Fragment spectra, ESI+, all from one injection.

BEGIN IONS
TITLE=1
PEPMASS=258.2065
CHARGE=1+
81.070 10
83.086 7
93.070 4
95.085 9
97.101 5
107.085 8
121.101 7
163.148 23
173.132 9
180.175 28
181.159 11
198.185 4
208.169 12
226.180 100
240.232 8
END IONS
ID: The ion is C14H28NO3+. Estimated probability 1.00. Observed at 9.2 min.
Fragment ions: 226.180 C13H24NO2+ (CH4O lost) | 208.169 C13H22NO+ (CH6O2 lost) | 198.185 C12H24NO+ (C2H4O2 lost) | 181.159 C12H21O+ (C2H7NO2 lost) | 180.175 C12H22N+ (C2H6O3 lost) | 173.132 C13H17+ (CH11NO3 lost) | 163.148 C12H19+ (C2H9NO3 lost) | 107.085 C8H11+ | 97.101 C7H13+ | 95.085 C7H11+ | 93.070 C7H9+ | 83.086 C6H11+ | 81.070 C6H9+

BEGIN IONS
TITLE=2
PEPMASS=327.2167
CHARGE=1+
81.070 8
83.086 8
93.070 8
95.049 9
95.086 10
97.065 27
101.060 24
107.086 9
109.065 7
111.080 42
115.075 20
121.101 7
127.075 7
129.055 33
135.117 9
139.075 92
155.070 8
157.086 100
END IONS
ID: Tentative composition C18H31O5+. Estimated probability 0.89. Observed at 9.2 min.
Fragment ions: 157.086 C8H13O3+ | 155.070 C8H11O3+ | 139.075 C8H11O2+ | 135.117 C10H15+ | 129.055 C6H9O3+ | 127.075 C7H11O2+ | 115.075 C6H11O2+ | 111.080 C7H11O+ | 109.065 C7H9O+ | 107.086 C8H11+ | 101.060 C5H9O2+ | 97.065 C6H9O+ | 95.086 C7H11+ | 95.049 C6H7O+ | 93.070 C7H9+ | 83.086 C6H11+ | 81.070 C6H9+

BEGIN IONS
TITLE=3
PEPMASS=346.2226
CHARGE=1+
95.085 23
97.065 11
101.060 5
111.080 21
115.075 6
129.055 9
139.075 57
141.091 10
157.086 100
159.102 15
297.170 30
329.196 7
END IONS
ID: Likely formula C17H28O6 ([M+NH4]+, ion C17H32NO6+). Estimated probability 1.00. Observed at 9.2 min.
Fragment ions: 329.196 C17H29O6+ (NH3 lost) | 297.170 C16H25O5+ (CH7NO lost) | 159.102 C8H15O3+ | 157.086 C8H13O3+ | 141.091 C8H13O2+ | 139.075 C8H11O2+ | 129.055 C6H9O3+ | 115.075 C6H11O2+ | 111.080 C7H11O+ | 101.060 C5H9O2+ | 97.065 C6H9O+ | 95.085 C7H11+

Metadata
Source given for the study: environmental samples
Mass spectrometer: Q Exactive
Study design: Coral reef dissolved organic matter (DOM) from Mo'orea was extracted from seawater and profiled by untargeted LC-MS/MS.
Method: Q Exactive LC-MS/MS, PPL extract
Setting: coral reef, Mo'orea
Material: seawater DOM (PPL extract)
Project: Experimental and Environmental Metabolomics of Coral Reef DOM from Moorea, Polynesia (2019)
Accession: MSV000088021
